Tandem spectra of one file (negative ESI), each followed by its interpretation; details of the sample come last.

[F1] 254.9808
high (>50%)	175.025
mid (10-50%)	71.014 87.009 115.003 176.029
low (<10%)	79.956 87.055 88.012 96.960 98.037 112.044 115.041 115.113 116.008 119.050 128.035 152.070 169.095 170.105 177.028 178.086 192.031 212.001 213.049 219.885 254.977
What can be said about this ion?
Likely formula C6H8O9S ([M-H]-, ion C6H7O9S-). Estimated probability 0.95. RT 50 s. Energy setting: 15.
Fragment ions: m/z 71.014 C3H3O2-; m/z 87.009 C3H3O3-; m/z 115.003 C4H3O4-; m/z 115.041 C5H7O3-; m/z 175.025 C6H7O6- loss of SO3
Structure candidates for C6H8O9S [M-H]-, most likely first: ascorbic acid 2-sulfate, O=C1OC(C(O)CO)C(O)=C1OS(=O)(=O)O 16%; Ascorbic acid 3-sulfate, O=C1OC(C(O)CO)C(OS(=O)(=O)O)=C1O 13%; none of these 71%

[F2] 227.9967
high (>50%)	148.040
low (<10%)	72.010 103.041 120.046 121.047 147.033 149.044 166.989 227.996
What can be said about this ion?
Likely formula C8H7NO5S ([M-H]-, ion C8H6NO5S-). Estimated probability 0.98. RT 73 s. Energy setting: 15.
Fragment ions: m/z 72.010 C2H2NO2-; m/z 120.046 C7H6NO-; m/z 148.040 C8H6NO2- loss of SO3; m/z 227.996 precursor
Structure candidates for C8H7NO5S [M-H]-, most likely first: (2-oxo-1,3-dihydroindol-5-yl) hydrogen sulfate, O=C1Cc2cc(OS(=O)(=O)O)ccc2N1 22%; (5-hydroxy-1H-indol-6-yl) hydrogen sulfate, O=S(=O)(O)Oc1cc2[nH]ccc2cc1O 7%; O=C1Cc2ccc(OS(=O)(=O)O)cc2N1 (in silico) 4%; none of these 67%

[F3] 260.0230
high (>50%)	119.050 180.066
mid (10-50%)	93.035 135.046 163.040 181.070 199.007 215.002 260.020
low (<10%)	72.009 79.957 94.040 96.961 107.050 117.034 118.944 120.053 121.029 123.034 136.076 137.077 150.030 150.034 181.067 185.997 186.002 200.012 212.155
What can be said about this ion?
Ion formula C9H10NO6S-; adduct and structure open. Likely class: Carboxylic acids and derivatives. Estimated probability 1.00. RT 74 s. Energy setting: 15.
Fragment ions: m/z 72.009 C2H2NO2-; m/z 93.035 C6H5O-; m/z 107.050 C7H7O-; m/z 119.050 C8H7O-; m/z 121.029 C7H5O2-; m/z 135.046 C8H7O2-; m/z 136.076 C8H10NO-; m/z 163.040 C9H7O3- loss of H3NO3S; m/z 180.066 C9H10NO3- loss of SO3; m/z 199.007 C8H7O4S- loss of CH3NO2; m/z 215.002 C8H7O5S- loss of CH3NO

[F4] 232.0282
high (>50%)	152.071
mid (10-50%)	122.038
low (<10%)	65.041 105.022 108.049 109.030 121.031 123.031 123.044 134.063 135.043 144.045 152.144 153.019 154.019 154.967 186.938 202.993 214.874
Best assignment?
Likely formula C8H11NO5S ([M-H]-, ion C8H10NO5S-). Likely class: Organic sulfuric acids and derivatives. Estimated probability 0.96. RT 85 s. Energy setting: 15.
Fragment ions: m/z 152.071 C8H10NO2- loss of SO3; m/z 153.019 C7H5O4- loss of CH5NOS
Structure candidates for C8H11NO5S [M-H]-, most likely first: [3-(2-amino-1-hydroxyethyl)phenyl] hydrogen sulfate, NCC(O)c1cccc(OS(=O)(=O)O)c1 8%; dopamine 3-O-sulfate, NCCc1ccc(O)c(OS(=O)(=O)O)c1 7%; dopamine 4-O-sulfate, NCCc1ccc(OS(=O)(=O)O)c(O)c1 7%; none of these 78%

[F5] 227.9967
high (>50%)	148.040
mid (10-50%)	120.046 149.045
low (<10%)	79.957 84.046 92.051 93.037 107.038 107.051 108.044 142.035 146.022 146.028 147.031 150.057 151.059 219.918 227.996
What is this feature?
Likely formula C8H7NO5S ([M-H]-, ion C8H6NO5S-). Estimated probability 0.96. RT 111 s. Energy setting: 15.
Fragment ions: m/z 120.046 C7H6NO-; m/z 148.040 C8H6NO2- loss of SO3; m/z 227.996 precursor
Structure candidates for C8H7NO5S [M-H]-, most likely first: (2-oxo-1,3-dihydroindol-5-yl) hydrogen sulfate, O=C1Cc2cc(OS(=O)(=O)O)ccc2N1 22%; (5-hydroxy-1H-indol-6-yl) hydrogen sulfate, O=S(=O)(O)Oc1cc2[nH]ccc2cc1O 7%; O=C1Cc2ccc(OS(=O)(=O)O)cc2N1 (in silico) 4%; none of these 67%

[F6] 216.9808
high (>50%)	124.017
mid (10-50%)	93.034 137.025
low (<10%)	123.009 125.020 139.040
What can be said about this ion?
Likely formula C7H6O6S ([M-H]-, ion C7H5O6S-). Likely class: Organic sulfuric acids and derivatives. Estimated probability 0.95. RT 118 s. Energy setting: 15.
Fragment ions: m/z 93.034 C6H5O-; m/z 137.025 C7H5O3- loss of SO3

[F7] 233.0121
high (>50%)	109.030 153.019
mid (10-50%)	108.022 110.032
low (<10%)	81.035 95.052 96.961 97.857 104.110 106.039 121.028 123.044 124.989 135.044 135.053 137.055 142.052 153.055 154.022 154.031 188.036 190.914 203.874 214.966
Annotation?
Best ion formula, uncertain: C8H9O6S-. Estimated probability 0.69. RT 119 s. Energy setting: 15.
Fragment ions: m/z 109.030 C6H5O2-; m/z 123.044 C7H7O2-; m/z 153.019 C7H5O4- loss of CH4O2S; m/z 153.055 C8H9O3- loss of SO3

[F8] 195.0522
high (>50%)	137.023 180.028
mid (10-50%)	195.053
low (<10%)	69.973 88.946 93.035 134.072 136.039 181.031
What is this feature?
Likely formula C7H8N4O3 ([M-H]-, ion C7H7N4O3-). Estimated probability 0.97. RT 120 s. Energy setting: 15.
Structure candidates for C7H8N4O3 [M-H]-, most likely first: 1,7-dimethyluric acid, Cn1c(=O)[nH]c2[nH]c(=O)n(C)c2c1=O 39%; 6,8-dihydroxy-3,7-dimethylpurin-2-one, Cn1c(=O)[nH]c(=O)c2c1[nH]c(=O)n2C 7%; 3-hydroxy-1,8-dimethyl-7H-purine-2,6-dione, Cc1nc2c([nH]1)c(=O)n(C)c(=O)n2O 5%; 1,9-dimethyluric acid, Cn1c(=O)[nH]c2c([nH]c(=O)n2C)c1=O 3%; none of these 46%

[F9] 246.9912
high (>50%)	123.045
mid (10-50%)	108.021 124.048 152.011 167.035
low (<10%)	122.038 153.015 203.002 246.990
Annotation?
Likely formula C8H8O7S ([M-H]-, ion C8H7O7S-). Likely class: Organic sulfuric acids and derivatives. Estimated probability 0.99. RT 122 s. Energy setting: 15.
Fragment ions: m/z 123.045 C7H7O2-; m/z 167.035 C8H7O4- loss of SO3; m/z 203.002 C7H7O5S- loss of CO2; m/z 246.990 precursor

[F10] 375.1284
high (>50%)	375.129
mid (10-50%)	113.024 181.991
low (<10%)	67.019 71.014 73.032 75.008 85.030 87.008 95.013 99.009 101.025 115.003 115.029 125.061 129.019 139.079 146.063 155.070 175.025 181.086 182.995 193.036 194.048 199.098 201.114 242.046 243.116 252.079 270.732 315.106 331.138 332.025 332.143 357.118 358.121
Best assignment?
Ion formula C16H23O10-; adduct and structure open. Estimated probability 1.00. RT 123 s. Energy setting: 15.
Fragment ions: m/z 67.019 C4H3O-; m/z 71.014 C3H3O2-; m/z 75.008 C2H3O3-; m/z 85.030 C4H5O2-; m/z 87.008 C3H3O3-; m/z 95.013 C5H3O2-; m/z 99.009 C4H3O3-; m/z 101.025 C4H5O3-; m/z 113.024 C5H5O3-; m/z 115.003 C4H3O4-; m/z 125.061 C7H9O2-; m/z 129.019 C5H5O4-; m/z 155.070 C8H11O3-; m/z 175.025 C6H7O6-; m/z 181.086 C10H13O3-; m/z 193.036 C6H9O7-; m/z 199.098 C10H15O4-; m/z 201.114 C10H17O4-; m/z 331.138 C15H23O8- loss of CO2; m/z 357.118 C16H21O9- loss of H2O; m/z 375.129 precursor

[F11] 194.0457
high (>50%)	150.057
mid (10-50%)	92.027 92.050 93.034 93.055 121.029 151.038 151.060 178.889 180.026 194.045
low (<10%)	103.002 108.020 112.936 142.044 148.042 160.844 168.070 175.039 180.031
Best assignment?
Ion formula C9H8NO4-; adduct and structure open. Estimated probability 0.98. RT 126 s. Energy setting: 15.
Fragment ions: m/z 92.050 C6H6N-; m/z 93.034 C6H5O-; m/z 121.029 C7H5O2- loss of C2H3NO2; m/z 148.042 C8H6NO2- loss of CH2O2; m/z 150.057 C8H8NO2- loss of CO2; m/z 180.031 C8H6NO4- loss of CH2; m/z 194.045 precursor

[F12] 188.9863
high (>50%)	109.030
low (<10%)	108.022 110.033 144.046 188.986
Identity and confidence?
Likely formula C6H6O5S ([M-H]-, ion C6H5O5S-). Likely class: Organic sulfuric acids and derivatives. Estimated probability 0.98. RT 128 s. Energy setting: 15.
Fragment ions: m/z 109.030 C6H5O2- loss of SO3; m/z 188.986 precursor
Structure candidates for C6H6O5S [M-H]-, most likely first: Pyrocatechol sulfate, O=S(=O)(O)Oc1ccccc1O 46%; none of these 54%

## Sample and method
Acquired on: Waters SYNAPT G2-S
